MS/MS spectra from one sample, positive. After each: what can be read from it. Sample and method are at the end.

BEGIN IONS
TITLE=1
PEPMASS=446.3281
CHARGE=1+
118.073 2
119.050 4 C8H7O+
123.046 10
136.076 39 C8H10NO+
163.151 3
165.054 31 C9H9O3+
182.081 50 C9H12NO3+
252.231 4 C16H30NO+
252.260 4
265.249 4
317.186 4
387.248 9
429.317 11
446.327 100 C27H44NO4+ (precursor)
END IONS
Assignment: Composition C27H44NO4+; not identified further. Class: Carboxylic acids and derivatives. Observed at 78 s.

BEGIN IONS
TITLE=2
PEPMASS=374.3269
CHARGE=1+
69.072 7
95.088 7
109.102 6 C8H13+
121.102 18 C9H13+
135.117 12 C10H15+
149.134 7
247.242 34 C18H31+
265.252 90 C18H33O+
283.264 12 C18H35O2+ (C3H9NO2 lost)
326.341 7
339.290 89 C21H39O3+ (H2O + NH3 lost)
356.195 8
357.300 100 C21H41O4+ (NH3 lost)
374.327 31 C21H44NO4+ (precursor)
END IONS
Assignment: Lipid MG 18:1 (C21H40O4, [M+NH4]+); chains and positions are not fixed. Observed at 171 s.

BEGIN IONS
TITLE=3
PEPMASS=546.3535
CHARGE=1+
86.098 1
104.107 2 C5H14NO+
146.982 11 C2H5NaO4P+
341.305 16 C21H41O3+
487.279 47 C23H45NaO7P+ (C3H9N lost)
546.353 100 C26H54NNaO7P+ (precursor)
END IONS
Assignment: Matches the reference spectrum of LPC 18:0: C26H54NO7P, ion [M+Na]+. The spectrum gives chain length, not branching or attachment site. Belongs to lysophosphatidylcholine. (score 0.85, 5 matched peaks). Observed at 137 s.

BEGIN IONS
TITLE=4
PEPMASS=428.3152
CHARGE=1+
120.081 53 C8H10N+
166.086 48 C9H12NO2+
263.247 3
267.163 100 C18H21NO+•
285.175 13
308.194 6
327.186 23
345.197 5
365.284 3
368.211 5
368.243 3
382.312 8 C26H40NO+ (CH2O2 lost)
392.324 4
428.316 64 C27H42NO3+ (precursor)
END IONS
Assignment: Ion C27H42NO3+, likely [M+H]+ of C27H41NO3; structure open. Class: Carboxylic acids and derivatives. Observed at 94 s.

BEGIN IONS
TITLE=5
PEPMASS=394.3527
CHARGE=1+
57.073 3
71.089 3
85.102 3
89.061 5
133.087 7
177.112 3
195.123 22 C8H19O5+
377.327 100 C21H45O5+ (NH3 lost)
394.354 21 C21H48NO5+ (precursor)
END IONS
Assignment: Ion C21H48NO5+, likely [M+NH4]+ of C21H44O5; structure open. Class: Organooxygen compounds. Observed at 111 s.
Chance of each structure for C21H44O5 [M+NH4]+: 2-[2-[2-(2-tridecoxyethoxy)ethoxy]ethoxy]ethanol, CCCCCCCCCCCCCOCCOCCOCCOCCO (26%) | 2-[2-[2-[2-(11-methyldodecoxy)ethoxy]ethoxy]ethoxy]ethanol, CC(C)CCCCCCCCCCOCCOCCOCCOCCO (3%) | none of these (71%)

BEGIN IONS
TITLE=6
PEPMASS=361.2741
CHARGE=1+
67.059 1
69.070 3 C5H9+
81.069 3 C6H9+
95.087 3 C7H11+
119.086 8 C9H11+
133.106 4
147.117 19 C11H15+
171.110 2
195.035 6
279.172 9
361.275 100 C23H37O3+ (precursor)
END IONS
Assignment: Ion C23H37O3+, likely [M+H]+ of C23H36O3; structure open. Observed at 83 s.
Chance of each structure for C23H36O3 [M+H]+: Drostanolone propionate, CCC(=O)OC1CCC2C3CCC4CC(=O)C(C)CC4(C)C3CCC12C (46%) | CC(=O)OC1CCC2C3CCC4C(C)C(=O)C(C)CC4(C)C3CCC12C (11%) | CCC(=O)OC1CCC2C3CC(C)C4CC(=O)CCC4(C)C3CCC12C (7%) | none of these (36%)

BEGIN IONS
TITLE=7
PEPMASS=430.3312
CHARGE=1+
120.080 63 C8H10N+
131.050 2
135.114 2
149.060 3
152.087 2
166.085 80 C9H12NO2+
195.033 3
265.270 2
329.212 3
329.231 5
372.058 8
384.329 16 C26H42NO+ (CH2O2 lost)
412.319 8 C27H42NO2+ (H2O lost)
430.330 100 C27H44NO3+ (precursor)
END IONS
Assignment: Composition C27H44NO3+; not identified further. Class: Carboxylic acids and derivatives. Observed at 116 s.

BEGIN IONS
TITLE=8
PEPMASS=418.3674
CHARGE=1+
67.060 5
124.074 6
140.071 5 C7H10NO2+
152.032 7
152.070 52 C8H10NO2+
161.096 7 C11H13O+
264.181 2
354.323 11
358.283 5
418.367 100 C27H48NO2+ (precursor)
END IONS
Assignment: Composition C27H48NO2+; not identified further. Observed at 189 s.

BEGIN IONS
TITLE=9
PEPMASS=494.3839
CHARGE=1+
57.076 5
142.087 26 C7H12NO2+
250.152 6
363.327 7 C24H43O2+
388.360 18 C26H46NO+
390.337 7 C25H44NO2+
416.346 13
434.362 21 C27H48NO3+ (C2H4O2 lost)
440.354 7 C29H46NO2+ (3 H2O lost)
458.365 11 C29H48NO3+ (2 H2O lost)
476.373 30 C29H50NO4+ (H2O lost)
476.405 6
477.350 6
494.383 100 C29H52NO5+ (precursor)
END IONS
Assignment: Ion formula probably C29H52NO5+. Observed at 202 s.
Chance of each structure for C29H48O5 [M+NH4]+: CC12CCC(O)CC1CCC1C3CC4OC5(CC(C)(C)C(C)(C)O5)C(C)(O)C4C3(C)CC(O)C12 (9%) | CCC1(O)C2C(CC3C4CCC5CC(O)CCC5(C)C4C(O)CC32C)OC12CC(C)C(C)(C)O2 (4%) | CCC1(CC)CCC2(OC3CC4C5CCC6CC(O)CCC6(C)C5C(O)CC4(C)C3C2(C)O)O1 (3%) | none of these (84%)

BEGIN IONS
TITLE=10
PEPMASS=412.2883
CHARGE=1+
56.055 7
67.058 4
104.053 17 C4H10NS+
133.032 26 C5H9O2S+
150.058 70 C5H12NO2S+
217.015 11
218.019 11
245.225 8 C18H29+
263.244 3
318.280 5 C21H36NO+ (C2H6O2S lost)
364.285 38 C22H38NO3+ (CH4S lost)
366.280 9
394.274 7
412.289 100 C23H42NO3S+ (precursor)
END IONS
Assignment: Composition C23H42NO3S+; not identified further. Class: Carboxylic acids and derivatives. Observed at 78 s.

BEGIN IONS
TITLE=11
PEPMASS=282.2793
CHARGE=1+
55.058 5
57.073 3
69.073 5
83.087 5
97.103 3
111.081 3 C7H11O+
114.092 3 C6H12NO+
121.102 3 C9H13+
135.117 5 C10H15+
149.132 3 C11H17+
163.149 4
247.243 13 C18H31+ (H2O + NH3 lost)
265.252 12 C18H33O+ (NH3 lost)
282.279 100 C18H36NO+ (precursor)
END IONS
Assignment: Ion C18H36NO+, likely [M+H]+ of C18H35NO; structure open. Class: Fatty Acyls. Observed at 163 s.

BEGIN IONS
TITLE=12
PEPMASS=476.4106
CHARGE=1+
109.102 20 C8H13+
123.117 97 C9H15+
135.119 10
151.110 17
153.126 8
169.120 24
175.150 12 C13H19+
257.223 12
275.238 13 C19H31O+
291.226 8
441.317 13
441.367 18
459.381 41 C30H51O3+ (NH3 lost)
476.407 100 C30H54NO3+ (precursor)
END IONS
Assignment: Composition C30H54NO3+; not identified further. Observed at 176 s.

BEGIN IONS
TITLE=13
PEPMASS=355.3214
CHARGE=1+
81.072 8
83.087 10
95.086 5 C7H11+
97.102 9 C7H13+
111.115 5
123.123 5
147.114 5
161.135 8
237.224 4
301.295 9
309.320 5
319.303 14
337.310 100 C22H41O2+ (H2O lost)
355.321 32 C22H43O3+ (precursor)
END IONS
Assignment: Composition C22H43O3+; not identified further. Observed at 80 s.

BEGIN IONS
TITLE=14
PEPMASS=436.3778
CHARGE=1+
124.076 8 C7H10NO+
152.070 73 C8H10NO2+
390.377 8
395.277 2
401.336 5
417.059 2
418.368 100 C27H48NO2+ (H2O lost)
436.379 43 C27H50NO3+ (precursor)
END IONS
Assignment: Composition C27H50NO3+; not identified further. Observed at 189 s.

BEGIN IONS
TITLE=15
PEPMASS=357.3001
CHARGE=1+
79.055 6 C6H7+
81.073 7
83.085 8 C6H11+
95.087 8
109.103 7
121.101 15 C9H13+
135.117 22 C10H15+
149.131 6
177.163 5 C13H21+
247.240 38
265.254 61 C18H33O+ (C3H8O3 lost)
283.264 15 C18H35O2+ (C3H6O2 lost)
339.289 55 C21H39O3+ (H2O lost)
357.301 100 C21H41O4+ (precursor)
END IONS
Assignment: [M+H]+ of MG 18:1, C21H40O4; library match, given at the level the spectrum supports. (monoacylglycerol). Observed at 168 s.

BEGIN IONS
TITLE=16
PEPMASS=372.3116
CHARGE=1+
81.072 10
95.087 9 C7H11+
109.103 9
123.116 9
133.101 7 C10H13+
135.117 7 C10H15+
161.132 8 C12H17+
165.163 6 C12H21+
175.150 9
245.226 61 C18H29+
263.236 100 C18H31O+
283.262 11 C18H35O2+ (C3H7NO2 lost)
337.273 75 C21H37O3+ (H2O + NH3 lost)
355.286 42 C21H39O4+ (NH3 lost)
END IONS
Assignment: Composition C21H42NO4+; not identified further. Class: Fatty Acyls. Observed at 136 s.

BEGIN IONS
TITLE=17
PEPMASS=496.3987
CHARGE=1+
184.073 3
195.036 2
324.224 2
400.358 5 C27H46NO+ (C2H8O4 lost)
418.368 5 C27H48NO2+ (C2H6O3 lost)
428.355 5 C28H46NO2+ (CH8O3 lost)
460.380 20 C29H50NO3+ (2 H2O lost)
461.355 3
478.324 4
478.392 100 C29H52NO4+ (H2O lost)
496.398 97 C29H54NO5+ (precursor)
END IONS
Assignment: Ion formula probably C29H54NO5+. Observed at 190 s.

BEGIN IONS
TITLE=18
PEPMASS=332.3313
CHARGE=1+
58.068 2
65.041 1
91.056 10
119.086 2 C9H11+
240.268 17 C16H34N+ (C7H8 lost)
315.259 1
332.331 100 C23H42N+ (precursor)
END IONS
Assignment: Benzyl-dimethyl-tetradecylammonium, CCCCCCCCCCCCCC[N+](C)(C)Cc1ccccc1 or a close isomer (C23H42N, [M]+). Class: Benzene and substituted derivatives. Observed at 96 s.
Chance of each structure for C23H42N [M]+: Benzyl-dimethyl-tetradecylammonium, CCCCCCCCCCCCCC[N+](C)(C)Cc1ccccc1 (96%) | none of these (4%)

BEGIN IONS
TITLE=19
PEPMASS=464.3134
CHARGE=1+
155.008 1
173.021 1
292.300 27 C20H38N+
310.310 17 C20H40NO+
390.277 3 C20H41NO4P+ (C3H6O2 lost)
446.303 14 C23H45NO5P+ (H2O lost)
464.314 100 C23H47NO6P+ (precursor)
END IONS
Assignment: Lipid LPE O-18:2 (C23H46NO6P, [M+H]+); chains and positions are not fixed. Observed at 134 s.

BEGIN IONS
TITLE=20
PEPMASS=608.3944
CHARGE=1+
124.998 1
184.073 24 C5H15NO4P+
341.307 4 C21H41O3+
341.329 1
355.074 1
449.364 2 C28H49O4+
461.232 1
467.375 18 C28H51O5+
504.270 1
548.332 2 C27H51NO8P+ (C3H8O lost)
590.371 2
590.401 1
606.477 2
608.393 100 C30H59NO9P+ (precursor)
END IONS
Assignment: Composition C30H59NO9P+; not identified further. Class: Glycerophospholipids. Observed at 170 s.

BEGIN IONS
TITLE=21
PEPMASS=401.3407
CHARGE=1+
69.076 2
109.101 3 C8H13+
149.031 2
157.102 2 C12H13+
159.115 1
193.117 4
259.244 2 C19H31+
289.067 12
299.273 2 C22H35+
301.142 3
365.323 4 C27H41+ (2 H2O lost)
383.310 2
383.332 20 C27H43O+ (H2O lost)
401.341 100 C27H45O2+ (precursor)
END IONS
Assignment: Composition C27H45O2+; not identified further. Class: Steroids and steroid derivatives. Observed at 203 s.
Chance of each structure for C27H44O2 [M+H]+: alfacalcidol, C=C1C(=CC=C2CCCC3(C)C2CCC3C(C)CCCC(C)C)CC(O)CC1O (30%) | cholesta-5,7-dien-3beta,25-diol, CC(CCCC(C)(C)O)C1CCC2C3=CC=C4CC(O)CCC4(C)C3CCC21C (11%) | cholesta-5,7-dien-3beta,4beta-diol, CC(C)CCCC(C)C1CCC2C3=CC=C4C(O)C(O)CCC4(C)C3CCC21C (5%) | Cholesta-5,7-diene-1,3-diol, CC(C)CCCC(C)C1CCC2C3=CC=C4CC(O)CC(O)C4(C)C3CCC21C (5%) | none of these (49%)

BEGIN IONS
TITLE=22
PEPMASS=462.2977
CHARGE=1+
59.064 1
135.119 1
142.027 1 C2H9NO4P+
155.009 1
290.285 14 C20H36N+
290.310 1
308.295 13 C20H38NO+
313.273 1 C19H37O3+
388.261 2 C20H39NO4P+ (C3H6O2 lost)
406.118 1
427.296 3
444.287 14 C23H43NO5P+ (H2O lost)
445.118 2
462.299 100 C23H45NO6P+ (precursor)
END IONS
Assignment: Ion formula probably C23H45NO6P+. This ion alone may not settle the call. Observed at 106 s.

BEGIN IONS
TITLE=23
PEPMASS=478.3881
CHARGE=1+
136.082 4
140.069 6
164.072 6 C9H10NO2+
176.072 6 C10H10NO2+
195.036 4
414.377 8
424.360 5 C29H46NO+ (3 H2O lost)
442.367 20 C29H48NO2+ (2 H2O lost)
443.352 4 C29H47O3+ (H2O + NH3 lost)
460.379 53 C29H50NO3+ (H2O lost)
460.415 4
461.360 4 C29H49O4+ (NH3 lost)
476.853 4
478.387 100 C29H52NO4+ (precursor)
END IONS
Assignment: Composition C29H52NO4+; not identified further. Observed at 202 s.

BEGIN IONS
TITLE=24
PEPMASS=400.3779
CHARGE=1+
311.295 100 C20H39O2+ (C4H11NO lost)
400.379 89 C24H50NO3+ (precursor)
END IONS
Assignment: Composition C24H50NO3+; not identified further. Observed at 176 s.

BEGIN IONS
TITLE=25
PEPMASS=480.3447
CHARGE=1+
266.998 4
286.309 19 C18H40NO+
308.332 23 C21H42N+
326.340 16 C21H44NO+
338.198 16
373.080 5
379.226 4 C18H36O6P+
406.306 3 C21H45NO4P+ (C3H6O2 lost)
437.307 3
439.196 4
439.316 13 C22H48O6P+ (C2H3N lost)
462.334 24 C24H49NO5P+ (H2O lost)
462.394 14
480.343 100 C24H51NO6P+ (precursor)
END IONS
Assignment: Composition C24H51NO6P+; not identified further. Class: Glycerophospholipids. Observed at 192 s.

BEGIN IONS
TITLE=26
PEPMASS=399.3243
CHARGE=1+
97.067 4
116.965 4
121.069 3
123.080 3 C8H11O+
159.117 3 C12H15+
175.111 4
177.127 7 C12H17O+
195.036 8
211.147 4 C16H19+
299.166 3
307.250 3
363.305 5 C27H39+ (2 H2O lost)
381.317 22 C27H41O+ (H2O lost)
399.327 100 C27H43O2+ (precursor)
END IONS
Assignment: Composition C27H43O2+; not identified further. Class: Steroids and steroid derivatives. Observed at 184 s.
Chance of each structure: CC(C)=CCCC(C)C1CCC2C3CC=C4CC(O)CCC4(C)C3C(=O)CC12C as [M+H]+ (10%) | Secalciferol, C=C1CCC(O)CC1=CC=C1CCCC2(C)C1CCC2C(C)CCC(O)C(C)(C)O as [M+H-H2O]+ (6%) | CC(C)CCCC(C)C1CCC2C3=CC=C4CC(O)C5OC5C4(C)C3CCC21C as [M+H]+ (6%) | Calcitriol, C=C1C(=CC=C2CCCC3(C)C2CCC3C(C)CCCC(C)(C)O)CC(O)CC1O as [M+H-H2O]+ (3%) | CC(C)=CCCC(C)C1CCC2C3=CC=C4C(O)C(O)CCC4(C)C3CCC21C as [M+H]+ (3%) | none of these (72%)

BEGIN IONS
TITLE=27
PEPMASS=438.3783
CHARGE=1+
57.075 3
89.062 7
133.086 9
177.113 3
239.150 14 C10H23O6+
277.199 2
337.269 2
403.331 2
421.252 2
421.353 100 C23H49O6+ (NH3 lost)
438.378 53 C23H52NO6+ (precursor)
END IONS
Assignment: Ion C23H52NO6+, likely [M+NH4]+ of C23H48O6; structure open. Class: Organooxygen compounds. Observed at 108 s.
Chance of each structure for C23H48O6 [M+NH4]+: 2-[2-[2-[2-(2-tridecoxyethoxy)ethoxy]ethoxy]ethoxy]ethanol, CCCCCCCCCCCCCOCCOCCOCCOCCOCCO (13%) | CC(C)CCCCCCCCCCOCCOCCOCCOCCOCCO (9%) | CCCCCCCCCCC(C)COCCOCCOCCOCCOCCO (in silico) (3%) | none of these (75%)

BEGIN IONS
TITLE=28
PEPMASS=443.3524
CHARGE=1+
69.071 2 C5H9+
149.096 5 C10H13O+
163.118 2
165.090 43 C10H13O2+
177.090 2 C11H13O2+
179.109 2
191.106 3 C12H15O2+
205.121 12 C13H17O2+
291.268 2 C20H35O+
383.268 2
415.319 2 C27H43O3+ (C2H4 lost)
415.357 9 C28H47O2+ (CO lost)
425.340 19 C29H45O2+ (H2O lost)
443.352 100 C29H47O3+ (precursor)
END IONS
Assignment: Composition C29H47O3+; not identified further. Observed at 169 s.

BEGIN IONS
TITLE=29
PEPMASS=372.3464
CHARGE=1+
57.074 8
69.072 7
95.088 7
97.102 7 C7H13+
271.159 11
301.288 10 C22H37+ (H9NO3 lost)
309.311 7
319.298 24 C22H39O+ (2 H2O + NH3 lost)
336.327 16 C22H42NO+ (2 H2O lost)
337.310 50 C22H41O2+ (H2O + NH3 lost)
354.338 83 C22H44NO2+ (H2O lost)
355.319 10 C22H43O3+ (NH3 lost)
356.072 14
372.349 100 C22H46NO3+ (precursor)
END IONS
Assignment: Composition C22H46NO3+; not identified further. Observed at 94 s.

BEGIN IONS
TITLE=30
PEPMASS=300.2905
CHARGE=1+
57.074 3
62.063 17
67.057 1
71.087 2
83.088 1
85.103 2
95.088 1
239.240 1
252.268 1 C17H34N+ (CH4O2 lost)
259.062 1
282.280 14 C18H36NO+ (H2O lost)
283.185 1
283.262 17 C18H35O2+ (NH3 lost)
300.289 100 C18H38NO2+ (precursor)
END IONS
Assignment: Ion C18H38NO2+, likely [M+H]+ of C18H37NO2; structure open. Class: Organonitrogen compounds. Observed at 140 s.
Chance of each structure for C18H37NO2 [M+H]+: Palmitoylethanolamide, CCCCCCCCCCCCCCCC(=O)NCCO (30%) | 2-aminoethyl hexadecanoate, CCCCCCCCCCCCCCCC(=O)OCCN (5%) | none of these (65%)

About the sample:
Source: Rattus norvegicus
Sample metadata: method: QTOF positive mode; material: mammary gland fat pad
Title: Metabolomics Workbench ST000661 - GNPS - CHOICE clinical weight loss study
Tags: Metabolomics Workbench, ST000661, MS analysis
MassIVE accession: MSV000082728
